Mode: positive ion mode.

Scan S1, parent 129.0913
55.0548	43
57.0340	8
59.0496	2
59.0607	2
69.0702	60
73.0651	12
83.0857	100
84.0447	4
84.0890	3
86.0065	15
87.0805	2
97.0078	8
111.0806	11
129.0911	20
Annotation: Likely formula C7H12O2 ([M+H]+, ion C7H13O2+). Class: Lactones. Confidence 0.92. Elutes at 494 s.
Chance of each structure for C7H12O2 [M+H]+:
  CCC1CCCC(=O)O1: 0.04
  4-butan-2-yloxetan-2-one, CCC(C)C1CC(=O)O1: 0.04
  CC1CCC(=O)OC1C: 0.04
  none of these: 0.88
Fragment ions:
  m/z 55.0548 C4H7+ (C3H6O2 lost)
  m/z 57.0340 C3H5O+ (C4H8O lost)
  m/z 69.0702 C5H9+ (C2H4O2 lost)
  m/z 73.0651 C4H9O+ (C3H4O lost)
  m/z 83.0857 C6H11+ (CH2O2 lost)
  m/z 111.0806 C7H11O+ (H2O lost)
  m/z 129.0911 C7H13O2+ (precursor)

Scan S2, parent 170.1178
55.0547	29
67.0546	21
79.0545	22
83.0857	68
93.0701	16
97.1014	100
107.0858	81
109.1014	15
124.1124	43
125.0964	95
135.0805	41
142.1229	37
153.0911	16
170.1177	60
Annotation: Composition C9H16NO2+; not identified further. Confidence 1.00. Elutes at 495 s.
Fragment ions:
  m/z 55.0547 C4H7+
  m/z 67.0546 C5H7+
  m/z 79.0545 C6H7+ (C3H9NO2 lost)
  m/z 83.0857 C6H11+ (C3H5NO2 lost)
  m/z 93.0701 C7H9+ (C2H7NO2 lost)
  m/z 97.1014 C7H13+ (C2H3NO2 lost)
  m/z 107.0858 C8H11+ (CH5NO2 lost)
  m/z 109.1014 C8H13+ (CH3NO2 lost)
  m/z 124.1124 C8H14N+ (CH2O2 lost)
  m/z 125.0964 C8H13O+ (CH3NO lost)
  m/z 135.0805 C9H11O+ (H2O + NH3 lost)
  m/z 142.1229 C8H16NO+ (CO lost)
  m/z 153.0911 C9H13O2+ (NH3 lost)
  m/z 170.1177 C9H16NO2+ (precursor)

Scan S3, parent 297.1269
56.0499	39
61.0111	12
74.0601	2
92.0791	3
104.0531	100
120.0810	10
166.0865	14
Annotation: C14H20N2O3S, seen as [M+H]+. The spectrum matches H-Met-Phe-OH, c1ccccc1CC(NC(=O)C(N)CCSC)C(=O)O (MSI level 2). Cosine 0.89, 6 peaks. Elutes at 502 s.
Fragment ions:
  m/z 56.0499 C3H6N+
  m/z 61.0111 C2H5S+
  m/z 74.0601 C3H8NO+
  m/z 104.0531 C4H10NS+ (piece *C(N)CCSC)
  m/z 120.0810 C8H10N+ phenylalanine immonium
  m/z 166.0865 C9H12NO2+ (piece *NC(Cc1ccccc1)C(=O)O)

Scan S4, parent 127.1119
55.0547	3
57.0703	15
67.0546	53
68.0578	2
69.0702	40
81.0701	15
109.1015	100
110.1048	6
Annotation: Likely formula C8H14O ([M+H]+, ion C8H15O+). Confidence 0.82. Elutes at 506 s.
Fragment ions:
  m/z 57.0703 C4H9+ (C4H6O lost)
  m/z 67.0546 C5H7+ (C3H8O lost)
  m/z 69.0702 C5H9+ (C3H6O lost)
  m/z 81.0701 C6H9+ (C2H6O lost)
  m/z 109.1015 C8H13+ (H2O lost)

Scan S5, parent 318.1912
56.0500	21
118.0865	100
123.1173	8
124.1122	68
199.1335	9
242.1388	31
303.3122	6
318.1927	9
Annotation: Ion formula probably C15H28NO6+. Confidence 0.51. Elutes at 511 s.
Fragment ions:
  m/z 56.0500 C3H6N+
  m/z 118.0865 C5H12NO2+
  m/z 123.1173 C9H15+
  m/z 124.1122 C8H14N+
  m/z 199.1335 C11H19O3+
  m/z 242.1388 C12H20NO4+ (C3H8O2 lost)
  m/z 318.1927 C15H28NO6+ (precursor)

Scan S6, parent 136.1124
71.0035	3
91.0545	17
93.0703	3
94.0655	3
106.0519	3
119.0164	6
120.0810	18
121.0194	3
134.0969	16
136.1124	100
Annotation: Composition C9H14N+; not identified further. Confidence 0.99. Elutes at 512 s.
Fragment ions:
  m/z 91.0545 C7H7+ (C2H7N lost)
  m/z 93.0703 C7H9+ (C2H5N lost)
  m/z 94.0655 C6H8N+ (C3H6 lost)
  m/z 120.0810 C8H10N+ (CH4 lost)
  m/z 136.1124 C9H14N+ (precursor)

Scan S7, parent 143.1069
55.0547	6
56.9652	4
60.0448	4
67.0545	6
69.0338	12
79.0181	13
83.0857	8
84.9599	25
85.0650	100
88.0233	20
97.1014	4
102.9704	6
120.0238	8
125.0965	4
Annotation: Composition C8H15O2+; not identified further. Confidence 1.00. Elutes at 514 s.
Chance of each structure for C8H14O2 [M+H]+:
  6-Methylheptan-2,4-dione, CC(=O)CC(=O)CC(C)C: 0.07
  4-methylheptane-2,6-dione, CC(=O)CC(C)CC(C)=O: 0.04
  none of these: 0.89
Fragment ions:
  m/z 55.0547 C4H7+ (C4H8O2 lost)
  m/z 67.0545 C5H7+ (C3H8O2 lost)
  m/z 69.0338 C4H5O+ (C4H10O lost)
  m/z 83.0857 C6H11+ (C2H4O2 lost)
  m/z 85.0650 C5H9O+ (C3H6O lost)
  m/z 125.0965 C8H13O+ (H2O lost)

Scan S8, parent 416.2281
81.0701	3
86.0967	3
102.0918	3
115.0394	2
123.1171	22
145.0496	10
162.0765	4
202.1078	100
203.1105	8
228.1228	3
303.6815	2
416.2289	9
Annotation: Likely formula C20H33NO8 ([M+H]+, ion C20H34NO8+). Confidence 0.91. Elutes at 519 s.
Chance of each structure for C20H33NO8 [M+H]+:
  COC(=O)CCC(=O)OC1CC(C)(C)N(CCOC(=O)CCC(=O)O)C(C)(C)C1 (in silico): 0.21
  none of these: 0.79
Fragment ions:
  m/z 123.1171 C9H15+
  m/z 145.0496 C6H9O4+
  m/z 202.1078 C9H16NO4+
  m/z 416.2289 C20H34NO8+ (precursor)

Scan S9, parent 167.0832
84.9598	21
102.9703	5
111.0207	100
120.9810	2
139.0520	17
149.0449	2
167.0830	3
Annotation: Likely formula C6H15O3P ([M+H]+, ion C6H16O3P+). Confidence 0.95. Elutes at 520 s.
Chance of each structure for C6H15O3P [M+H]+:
  1-[ethoxy(ethyl)phosphoryl]oxyethane, CCOP(=O)(CC)OCC: 0.43
  Triethylphosphite, CCOP(OCC)OCC: 0.10
  2-diethoxyphosphanylethanol, CCOP(CCO)OCC: 0.03
  none of these: 0.44
Fragment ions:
  m/z 111.0207 C2H8O3P+ (C4H8 lost)
  m/z 139.0520 C4H12O3P+ (C2H4 lost)
  m/z 167.0830 C6H16O3P+ (precursor)

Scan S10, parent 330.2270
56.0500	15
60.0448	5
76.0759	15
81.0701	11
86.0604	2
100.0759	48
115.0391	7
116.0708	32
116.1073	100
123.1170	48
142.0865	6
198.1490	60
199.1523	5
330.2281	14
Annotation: Likely formula C17H31NO5 ([M+H]+, ion C17H32NO5+). Confidence 0.93. Elutes at 520 s.
Fragment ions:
  m/z 56.0500 C3H6N+
  m/z 60.0448 C2H6NO+
  m/z 76.0759 C3H10NO+
  m/z 81.0701 C6H9+
  m/z 100.0759 C5H10NO+
  m/z 115.0391 C5H7O3+
  m/z 116.0708 C5H10NO2+
  m/z 116.1073 C6H14NO+
  m/z 123.1170 C9H15+
  m/z 142.0865 C7H12NO2+
  m/z 198.1490 C11H20NO2+
  m/z 330.2281 C17H32NO5+ (precursor)

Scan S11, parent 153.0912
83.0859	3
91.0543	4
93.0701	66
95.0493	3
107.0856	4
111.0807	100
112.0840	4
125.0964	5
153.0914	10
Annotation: Composition C9H13O2+; not identified further. Confidence 1.00. Elutes at 524 s.
Fragment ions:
  m/z 93.0701 C7H9+ (C2H4O2 lost)
  m/z 107.0856 C8H11+ (CH2O2 lost)
  m/z 111.0807 C7H11O+ (C2H2O lost)
  m/z 125.0964 C8H13O+ (CO lost)
  m/z 153.0914 C9H13O2+ (precursor)

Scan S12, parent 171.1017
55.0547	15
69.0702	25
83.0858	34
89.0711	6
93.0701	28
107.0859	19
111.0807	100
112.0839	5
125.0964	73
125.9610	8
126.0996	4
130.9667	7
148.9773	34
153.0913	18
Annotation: Likely formula C9H14O3 ([M+H]+, ion C9H15O3+). Confidence 0.94. Elutes at 525 s.
Fragment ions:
  m/z 55.0547 C4H7+
  m/z 69.0702 C5H9+
  m/z 83.0858 C6H11+ (C3H4O3 lost)
  m/z 93.0701 C7H9+ (C2H6O3 lost)
  m/z 107.0859 C8H11+ (CH2O2 + H2O lost)
  m/z 111.0807 C7H11O+ (C2H4O2 lost)
  m/z 125.0964 C8H13O+ (CH2O2 lost)
  m/z 153.0913 C9H13O2+ (H2O lost)

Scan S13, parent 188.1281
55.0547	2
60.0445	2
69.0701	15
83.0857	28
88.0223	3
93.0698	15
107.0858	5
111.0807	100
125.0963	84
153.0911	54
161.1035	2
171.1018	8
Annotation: Composition C9H18NO3+; not identified further. Confidence 1.00. Elutes at 526 s.
Fragment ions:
  m/z 69.0701 C5H9+
  m/z 83.0857 C6H11+
  m/z 93.0698 C7H9+ (C2H9NO3 lost)
  m/z 107.0858 C8H11+ (CH7NO3 lost)
  m/z 111.0807 C7H11O+ (C2H7NO2 lost)
  m/z 125.0963 C8H13O+ (CH5NO2 lost)
  m/z 153.0911 C9H13O2+ (H2O + NH3 lost)
  m/z 171.1018 C9H15O3+ (NH3 lost)

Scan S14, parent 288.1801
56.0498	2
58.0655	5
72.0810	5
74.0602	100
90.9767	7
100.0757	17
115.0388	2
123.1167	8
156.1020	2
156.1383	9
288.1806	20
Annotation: Likely formula C14H25NO5 ([M+H]+, ion C14H26NO5+). Confidence 0.99. Elutes at 528 s.
Chance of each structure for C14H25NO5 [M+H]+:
  COC(=O)CCC(=O)OC1CC(C)(C)N(O)C(C)(C)C1: 0.16
  CC1(C)CC(OC(=O)CCCC(=O)O)CC(C)(C)N1O (in silico): 0.11
  CC(CC(=O)O)C(=O)OC1CC(C)(C)N(O)C(C)(C)C1: 0.04
  none of these: 0.69
Fragment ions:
  m/z 58.0655 C3H8N+
  m/z 72.0810 C4H10N+
  m/z 74.0602 C3H8NO+
  m/z 100.0757 C5H10NO+
  m/z 123.1167 C9H15+
  m/z 156.1383 C9H18NO+
  m/z 288.1806 C14H26NO5+ (precursor)

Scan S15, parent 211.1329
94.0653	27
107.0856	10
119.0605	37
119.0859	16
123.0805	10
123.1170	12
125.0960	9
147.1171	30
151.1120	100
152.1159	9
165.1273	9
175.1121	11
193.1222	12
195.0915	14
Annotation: Likely formula C12H18O3 ([M+H]+, ion C12H19O3+). Confidence 0.92. Elutes at 532 s.
Chance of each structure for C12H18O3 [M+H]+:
  Jasmonic acid, CCC=CCC1C(=O)CCC1CC(=O)O: 0.23
  9-ethyl-6,12-dioxatricyclo[7.2.1.01,7]dodecan-5-one, CCC12CCC3(CCCC(=O)OC3C1)O2: 0.09
  4a,7,7-trimethyl-4,6,8,8a-tetrahydro-3H-chromene-2,5-dione, CC1(C)CC(=O)C2(C)CCC(=O)OC2C1: 0.04
  2,5'-dimethyl-5'-vinylhexahydro-2,2'-bifuran-5(2h)-one, C=CC1(C)CCC(C2(C)CCC(=O)O2)O1: 0.03
  none of these: 0.61
Fragment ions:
  m/z 107.0856 C8H11+
  m/z 119.0859 C9H11+ (C3H8O3 lost)
  m/z 123.0805 C8H11O+ (C4H8O2 lost)
  m/z 123.1170 C9H15+ (C3H4O3 lost)
  m/z 125.0960 C8H13O+ (C4H6O2 lost)
  m/z 147.1171 C11H15+ (CH2O2 + H2O lost)
  m/z 151.1120 C10H15O+ (C2H4O2 lost)
  m/z 165.1273 C11H17O+ (CH2O2 lost)
  m/z 175.1121 C12H15O+ (2 H2O lost)
  m/z 193.1222 C12H17O2+ (H2O lost)

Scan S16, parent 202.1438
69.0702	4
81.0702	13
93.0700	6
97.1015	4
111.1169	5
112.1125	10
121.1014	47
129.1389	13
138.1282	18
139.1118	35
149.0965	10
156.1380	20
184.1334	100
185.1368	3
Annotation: Composition C10H20NO3+; not identified further. Confidence 1.00. Elutes at 533 s.
Fragment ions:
  m/z 69.0702 C5H9+
  m/z 81.0702 C6H9+
  m/z 93.0700 C7H9+
  m/z 97.1015 C7H13+
  m/z 111.1169 C8H15+ (C2H5NO3 lost)
  m/z 112.1125 C7H14N+ (C3H6O3 lost)
  m/z 121.1014 C9H13+ (CH7NO3 lost)
  m/z 138.1282 C9H16N+ (CH2O2 + H2O lost)
  m/z 139.1118 C9H15O+ (CH5NO2 lost)
  m/z 149.0965 C10H13O+ (2 H2O + NH3 lost)
  m/z 156.1380 C9H18NO+ (CH2O2 lost)
  m/z 184.1334 C10H18NO2+ (H2O lost)

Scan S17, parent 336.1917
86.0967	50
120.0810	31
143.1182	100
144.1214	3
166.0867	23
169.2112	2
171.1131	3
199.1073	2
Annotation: Likely formula C17H25N3O4 ([M+H]+, ion C17H26N3O4+). Confidence 0.99. Elutes at 537 s.
Chance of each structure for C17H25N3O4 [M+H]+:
  Gly-Leu-Phe, CC(C)CC(NC(=O)CN)C(=O)NC(Cc1ccccc1)C(=O)O: 0.20
  Leu-Gly-Phe, CC(C)CC(N)C(=O)NCC(=O)NC(Cc1ccccc1)C(=O)O: 0.05
  Val-Ala-Phe, CC(NC(=O)C(N)C(C)C)C(=O)NC(Cc1ccccc1)C(=O)O: 0.04
  none of these: 0.71
Fragment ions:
  m/z 86.0967 C5H12N+
  m/z 120.0810 C8H10N+
  m/z 143.1182 C7H15N2O+
  m/z 166.0867 C9H12NO2+

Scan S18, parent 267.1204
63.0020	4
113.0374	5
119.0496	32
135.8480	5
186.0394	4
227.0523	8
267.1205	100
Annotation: Composition C12H20NaO5+; not identified further. Another ion of the same compound would help confirm this. Confidence 0.96. Elutes at 538 s.
Fragment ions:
  m/z 119.0496 C8H7O+
  m/z 267.1205 C12H20NaO5+ (precursor)

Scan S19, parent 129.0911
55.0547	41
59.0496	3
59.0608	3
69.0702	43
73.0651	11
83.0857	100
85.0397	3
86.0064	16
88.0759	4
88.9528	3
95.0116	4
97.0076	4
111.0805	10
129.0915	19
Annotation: Likely formula C7H12O2 ([M+H]+, ion C7H13O2+). Confidence 0.91. Elutes at 550 s.
Chance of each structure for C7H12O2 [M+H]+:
  CCC1CCCC(=O)O1: 0.04
  4-butan-2-yloxetan-2-one, CCC(C)C1CC(=O)O1: 0.04
  CC1CCC(=O)OC1C: 0.04
  none of these: 0.88
Fragment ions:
  m/z 55.0547 C4H7+ (C3H6O2 lost)
  m/z 69.0702 C5H9+ (C2H4O2 lost)
  m/z 73.0651 C4H9O+ (C3H4O lost)
  m/z 83.0857 C6H11+ (CH2O2 lost)
  m/z 111.0805 C7H11O+ (H2O lost)
  m/z 129.0915 C7H13O2+ (precursor)

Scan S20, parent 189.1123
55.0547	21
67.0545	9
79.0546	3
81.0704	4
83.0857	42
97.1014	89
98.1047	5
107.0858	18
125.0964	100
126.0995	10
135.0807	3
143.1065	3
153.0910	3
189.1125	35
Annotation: [M+H]+, C9H16O4, O=C(O)CCCCCCCC(=O)O, Azelaic acid [level 2]. Elutes at 554 s.
Fragment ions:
  m/z 55.0547 C4H7+
  m/z 67.0545 C5H7+
  m/z 79.0546 C6H7+
  m/z 81.0704 C6H9+
  m/z 83.0857 C6H11+
  m/z 97.1014 C7H13+ (C2H4O4 lost)
  m/z 107.0858 C8H11+ (CH6O4 lost)
  m/z 125.0964 C8H13O+ (CH2O2 + H2O lost)
  m/z 135.0807 C9H11O+ (3 H2O lost)
  m/z 143.1065 C8H15O2+ (CH2O2 lost)
  m/z 153.0910 C9H13O2+ (2 H2O lost)
  m/z 189.1125 C9H17O4+ (precursor)

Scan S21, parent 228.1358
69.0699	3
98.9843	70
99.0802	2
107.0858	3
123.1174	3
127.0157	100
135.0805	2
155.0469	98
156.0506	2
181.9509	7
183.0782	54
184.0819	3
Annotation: Likely formula C8H19O4P ([M+NH4]+, ion C8H23NO4P+). Class: Organic phosphoric acids and derivatives. Confidence 0.96. Elutes at 559 s.
Chance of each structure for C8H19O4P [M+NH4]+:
  butyl diethyl phosphate, CCCCOP(=O)(OCC)OCC: 0.40
  diethyl 2-methylpropyl phosphate, CCOP(=O)(OCC)OCC(C)C: 0.03
  none of these: 0.57
Fragment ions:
  m/z 98.9843 H4O4P+
  m/z 127.0157 C2H8O4P+
  m/z 155.0469 C4H12O4P+ (C4H11N lost)
  m/z 183.0782 C6H16O4P+ (C2H7N lost)

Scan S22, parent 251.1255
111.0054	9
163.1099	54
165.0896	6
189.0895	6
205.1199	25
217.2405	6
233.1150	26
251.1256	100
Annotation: Likely formula C12H20O4 ([M+Na]+, ion C12H20NaO4+). Confidence 0.94. Elutes at 563 s.
Fragment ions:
  m/z 111.0054 C3H4NaO3+
  m/z 163.1099 C9H16NaO+ (C3H4O3 lost)
  m/z 165.0896 C8H14NaO2+ (C4H6O2 lost)
  m/z 189.0895 C10H14NaO2+ (C2H6O2 lost)
  m/z 205.1199 C11H18NaO2+ (CH2O2 lost)
  m/z 233.1150 C12H18NaO3+ (H2O lost)
  m/z 251.1256 C12H20NaO4+ (precursor)

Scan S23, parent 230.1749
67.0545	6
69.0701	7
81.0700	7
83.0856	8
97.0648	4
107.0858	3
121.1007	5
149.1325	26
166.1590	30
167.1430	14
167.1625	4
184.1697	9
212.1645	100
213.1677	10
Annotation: Likely formula C12H23NO3 ([M+H]+, ion C12H24NO3+). Confidence 0.97. Elutes at 603 s.
Chance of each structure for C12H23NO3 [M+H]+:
  12-amino-12-oxododecanoic acid, NC(=O)CCCCCCCCCCC(=O)O (in silico): 0.21
  none of these: 0.79
Fragment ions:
  m/z 67.0545 C5H7+
  m/z 69.0701 C5H9+
  m/z 81.0700 C6H9+
  m/z 83.0856 C6H11+
  m/z 121.1007 C9H13+
  m/z 149.1325 C11H17+ (CH7NO3 lost)
  m/z 166.1590 C11H20N+ (CH2O2 + H2O lost)
  m/z 167.1430 C11H19O+ (CH5NO2 lost)
  m/z 184.1697 C11H22NO+ (CH2O2 lost)
  m/z 212.1645 C12H22NO2+ (H2O lost)

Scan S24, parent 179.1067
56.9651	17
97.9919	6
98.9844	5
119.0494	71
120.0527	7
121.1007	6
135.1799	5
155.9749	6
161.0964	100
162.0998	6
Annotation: Likely formula C11H14O2 ([M+H]+, ion C11H15O2+). Confidence 0.90. Elutes at 613 s.
Fragment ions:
  m/z 119.0494 C8H7O+ (C3H8O lost)
  m/z 121.1007 C9H13+ (C2H2O2 lost)
  m/z 161.0964 C11H13O+ (H2O lost)

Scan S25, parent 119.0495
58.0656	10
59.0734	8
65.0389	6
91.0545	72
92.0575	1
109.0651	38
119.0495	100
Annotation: Composition C8H7O+; not identified further. Confidence 1.00. Elutes at 621 s.
Fragment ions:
  m/z 65.0389 C5H5+ (C3H2O lost)
  m/z 91.0545 C7H7+ (CO lost)
  m/z 119.0495 C8H7O+ (precursor)

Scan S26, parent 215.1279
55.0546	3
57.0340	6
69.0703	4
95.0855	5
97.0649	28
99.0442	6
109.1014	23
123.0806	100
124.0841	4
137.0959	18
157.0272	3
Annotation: Likely formula C11H18O4 ([M+H]+, ion C11H19O4+). Confidence 0.90. Elutes at 626 s.
Fragment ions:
  m/z 57.0340 C3H5O+
  m/z 95.0855 C7H11+
  m/z 97.0649 C6H9O+
  m/z 99.0442 C5H7O2+
  m/z 109.1014 C8H13+
  m/z 123.0806 C8H11O+ (C3H8O3 lost)
  m/z 137.0959 C9H13O+ (C2H6O3 lost)

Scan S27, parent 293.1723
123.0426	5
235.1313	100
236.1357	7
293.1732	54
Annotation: Composition C15H26NaO4+; not identified further. Confidence 0.95. Elutes at 626 s.
Fragment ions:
  m/z 123.0426 C5H8NaO2+
  m/z 235.1313 C12H20NaO3+ (C3H6O lost)
  m/z 293.1732 C15H26NaO4+ (precursor)

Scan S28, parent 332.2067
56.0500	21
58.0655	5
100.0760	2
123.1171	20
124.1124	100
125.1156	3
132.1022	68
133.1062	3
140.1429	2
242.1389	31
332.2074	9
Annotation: Level 4: C16H30NO6+. Elutes at 629 s.
Fragment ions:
  m/z 56.0500 C3H6N+
  m/z 58.0655 C3H8N+
  m/z 123.1171 C9H15+
  m/z 124.1124 C8H14N+
  m/z 132.1022 C6H14NO2+
  m/z 242.1389 C12H20NO4+ (C4H10O2 lost)
  m/z 332.2074 C16H30NO6+ (precursor)

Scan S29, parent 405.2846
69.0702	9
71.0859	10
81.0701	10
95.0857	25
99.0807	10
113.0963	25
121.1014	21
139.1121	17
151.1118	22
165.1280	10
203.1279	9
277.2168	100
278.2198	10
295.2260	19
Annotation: Likely formula C21H40O7 ([M+H]+, ion C21H41O7+). Confidence 0.96. Elutes at 630 s.
Fragment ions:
  m/z 69.0702 C5H9+
  m/z 71.0859 C5H11+
  m/z 81.0701 C6H9+
  m/z 95.0857 C7H11+
  m/z 99.0807 C6H11O+
  m/z 113.0963 C7H13O+
  m/z 121.1014 C9H13+
  m/z 139.1121 C9H15O+
  m/z 151.1118 C10H15O+
  m/z 165.1280 C11H17O+
  m/z 203.1279 C10H19O4+
  m/z 277.2168 C18H29O2+

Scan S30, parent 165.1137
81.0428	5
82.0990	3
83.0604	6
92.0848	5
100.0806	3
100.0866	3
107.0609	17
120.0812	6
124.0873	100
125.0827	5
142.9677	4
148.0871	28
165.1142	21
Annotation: Composition C8H13N4+; not identified further. Confidence 1.00. Elutes at 634 s.
Fragment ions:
  m/z 83.0604 C4H7N2+ (C4H6N2 lost)
  m/z 107.0609 C6H7N2+ (C2H6N2 lost)
  m/z 124.0873 C6H10N3+ (C2H3N lost)
  m/z 125.0827 C5H9N4+ (C3H4 lost)
  m/z 148.0871 C8H10N3+ (NH3 lost)
  m/z 165.1142 C8H13N4+ (precursor)

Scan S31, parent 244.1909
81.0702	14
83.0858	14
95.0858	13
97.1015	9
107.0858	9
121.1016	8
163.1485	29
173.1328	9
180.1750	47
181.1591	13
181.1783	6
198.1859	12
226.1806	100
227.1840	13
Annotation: Likely formula C13H25NO3 ([M+H]+, ion C13H26NO3+). Class: Fatty Acyls. Confidence 0.98. Elutes at 634 s.
Chance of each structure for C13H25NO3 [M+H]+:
  13-amino-13-oxotridecanoic acid, NC(=O)CCCCCCCCCCCC(=O)O (in silico): 0.21
  none of these: 0.79
Fragment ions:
  m/z 81.0702 C6H9+
  m/z 83.0858 C6H11+
  m/z 95.0858 C7H11+
  m/z 97.1015 C7H13+
  m/z 107.0858 C8H11+
  m/z 121.1016 C9H13+
  m/z 163.1485 C12H19+ (CH7NO3 lost)
  m/z 173.1328 C13H17+ (H9NO3 lost)
  m/z 180.1750 C12H22N+ (CH2O2 + H2O lost)
  m/z 181.1591 C12H21O+ (CH5NO2 lost)
  m/z 198.1859 C12H24NO+ (CH2O2 lost)
  m/z 226.1806 C13H24NO2+ (H2O lost)

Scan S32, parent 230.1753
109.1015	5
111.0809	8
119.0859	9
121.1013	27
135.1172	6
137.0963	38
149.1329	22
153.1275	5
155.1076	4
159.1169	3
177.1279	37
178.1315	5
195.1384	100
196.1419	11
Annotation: Likely formula C12H20O3 ([M+NH4]+, ion C12H24NO3+). Confidence 0.97. Elutes at 636 s.
Fragment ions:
  m/z 109.1015 C8H13+
  m/z 111.0809 C7H11O+
  m/z 119.0859 C9H11+
  m/z 121.1013 C9H13+
  m/z 135.1172 C10H15+ (C2H9NO3 lost)
  m/z 137.0963 C9H13O+ (C3H11NO2 lost)
  m/z 149.1329 C11H17+ (CH7NO3 lost)
  m/z 153.1275 C10H17O+ (C2H7NO2 lost)
  m/z 155.1076 C9H15O2+ (C3H9NO lost)
  m/z 177.1279 C12H17O+ (2 H2O + NH3 lost)
  m/z 195.1384 C12H19O2+ (H2O + NH3 lost)

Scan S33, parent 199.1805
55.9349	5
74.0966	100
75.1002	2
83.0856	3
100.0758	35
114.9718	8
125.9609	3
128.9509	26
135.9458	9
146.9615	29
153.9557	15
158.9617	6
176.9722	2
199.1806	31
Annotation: Likely formula C11H22N2O ([M+H]+, ion C11H23N2O+). Confidence 0.97. Elutes at 640 s.
Chance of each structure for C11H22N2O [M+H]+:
  3-cyclohexyl-1,1-diethylurea, CCN(CC)C(=O)NC1CCCCC1: 0.18
  none of these: 0.82
Fragment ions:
  m/z 74.0966 C4H12N+
  m/z 100.0758 C5H10NO+ (C6H13N lost)
  m/z 199.1806 C11H23N2O+ (precursor)

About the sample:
This injection: method: positive mode, data-dependent MS2, Q Exactive; run type: pooled QC
Title: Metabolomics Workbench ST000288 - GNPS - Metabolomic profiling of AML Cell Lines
Tags: Metabolomics Workbench, ST000288, In vitro study
